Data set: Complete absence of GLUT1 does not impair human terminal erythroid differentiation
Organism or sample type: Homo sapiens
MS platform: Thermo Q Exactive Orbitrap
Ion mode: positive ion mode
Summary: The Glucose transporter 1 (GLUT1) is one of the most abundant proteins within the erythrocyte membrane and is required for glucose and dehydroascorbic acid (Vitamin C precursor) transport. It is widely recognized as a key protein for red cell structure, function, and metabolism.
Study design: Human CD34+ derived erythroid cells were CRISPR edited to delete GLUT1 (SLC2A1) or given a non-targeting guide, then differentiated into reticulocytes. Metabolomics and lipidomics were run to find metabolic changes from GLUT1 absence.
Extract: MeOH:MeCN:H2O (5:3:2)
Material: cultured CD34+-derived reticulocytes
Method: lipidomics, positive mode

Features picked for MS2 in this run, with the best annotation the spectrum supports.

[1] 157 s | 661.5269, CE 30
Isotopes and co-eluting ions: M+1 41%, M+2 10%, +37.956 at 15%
  59.0612, 4 <C2H7N2+>
  86.0969, 9 <C5H12N+>
  125.0000, 5 <C2H6O4P+>
  135.0287, 2
  184.0731, 100 <C5H15NO4P+>
  357.0624, 3
Annotation?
[M+H]+ of SM 31:1;O2, C36H73N2O6P (rule-based lipid annotation).

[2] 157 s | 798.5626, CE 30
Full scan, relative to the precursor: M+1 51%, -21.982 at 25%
  86.0970, 6 <C5H12N+>
  125.0000, 3
  184.0732, 100 <C5H15NO4P+>
Best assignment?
[M+H]+ of PC 36:4;O, C44H80NO9P.

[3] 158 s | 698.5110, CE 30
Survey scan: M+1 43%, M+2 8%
  59.0613, 20
  65.9417, 18
  67.0550, 29 <C5H7+>
  72.8903, 25
  81.0705, 30 <C6H9+>
  92.1008, 51
  93.0708, 35 <C7H9+>
  107.0853, 22 <C8H11+>
  335.2588, 100 <C21H35O3+>
  364.2589, 43
  430.2882, 23
  451.9465, 22
Best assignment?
Composition C39H73NO7P+; not identified further.

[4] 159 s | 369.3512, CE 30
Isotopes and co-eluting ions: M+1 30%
  81.0703, 35 <C6H9+>
  83.0859, 27 <C6H11+>
  92.1036, 35
  95.0861, 41 <C7H11+>
  97.1015, 20 <C7H13+>
  109.1013, 41 <C8H13+>
  121.1013, 21 <C9H13+>
  123.1168, 17 <C9H15+>
  135.1165, 46 <C10H15+>
  147.1167, 69 <C11H15+>
  149.1321, 20 <C11H17+>
  161.1324, 62 <C12H17+>
  215.1793, 22 <C16H23+>
  369.3512, 100 <precursor>
What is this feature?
Composition C27H45+; not identified further. May be an in-source fragment.

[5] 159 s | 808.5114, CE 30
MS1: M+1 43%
  67.0549, 5 <C5H7+>
  81.0705, 7 <C6H9+>
  86.0970, 10 <C5H12N+>
  92.1015, 16
  93.0702, 5 <C7H9+>
  95.0857, 7 <C7H11+>
  107.0861, 4
  113.1549, 4
  119.0851, 5 <C9H11+>
  131.0851, 5 <C10H11+>
  184.0732, 100 <C5H15NO4P+>
  337.2733, 4
  465.4617, 4
  623.4990, 16
What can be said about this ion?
Ion C44H75NO10P+, likely [M+H]+ of C44H74NO10P; structure open. Likely class: Glycerophospholipids.

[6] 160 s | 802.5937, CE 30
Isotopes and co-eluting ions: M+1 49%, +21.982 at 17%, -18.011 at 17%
  86.0971, 6 <C5H12N+>
  125.0000, 2
  184.0732, 100 <C5H15NO4P+>
Which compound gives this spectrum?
[M+H]+ of PC 36:2;O, C44H84NO9P.

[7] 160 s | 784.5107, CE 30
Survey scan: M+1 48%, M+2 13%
  57.0707, 13 <C4H9+>
  67.0549, 14 <C5H7+>
  71.0863, 18 <C5H11+>
  81.0705, 14 <C6H9+>
  83.0860, 8 <C6H11+>
  85.1018, 13 <C6H13+>
  91.0547, 16 <C7H7+>
  93.0702, 9 <C7H9+>
  95.0860, 25 <C7H11+>
  109.1015, 10 <C8H13+>
  119.0861, 15 <C9H11+>
  184.0733, 100
  313.2737, 48 <C19H37O3+>
  599.5029, 44 <C39H67O4+>
Annotation?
Fragments are those of a phosphatidylserine. Mass fits PS 36:4, C42H74NO10P, as [M+H]+.

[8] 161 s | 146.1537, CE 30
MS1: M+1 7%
  58.0660, 21 <C3H8N+ loss of C5H12O>
  62.0608, 4 <C2H8NO+ loss of C6H12>
  68.0143, 2
  72.0815, 11 <C4H10N+ loss of C4H10O>
  86.0970, 47 <C5H12N+ loss of C3H8O>
  92.1036, 5
  100.1125, 26 <C6H14N+ loss of C2H6O>
  104.1074, 44 <C5H14NO+ loss of C3H6>
  112.1122, 3 <C7H14N+ loss of CH6O>
  114.1278, 2 <C7H16N+ loss of CH4O>
  118.0331, 2
  128.1067, 6
  128.1435, 3 <C8H18N+ loss of H2O>
  146.1538, 100 <precursor>
Best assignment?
Ion C8H20NO+, likely [M+H]+ of C8H19NO; structure open. Likely class: Organonitrogen compounds.
Candidates for C8H19NO [M+H]+, with the chance of each: N-ethyl-N-propylpropan-1-amine oxide, CCC[N+]([O-])(CC)CCC: 0.31; CCCC[N+](C)([O-])CCC (in silico): 0.06; not listed: 0.63
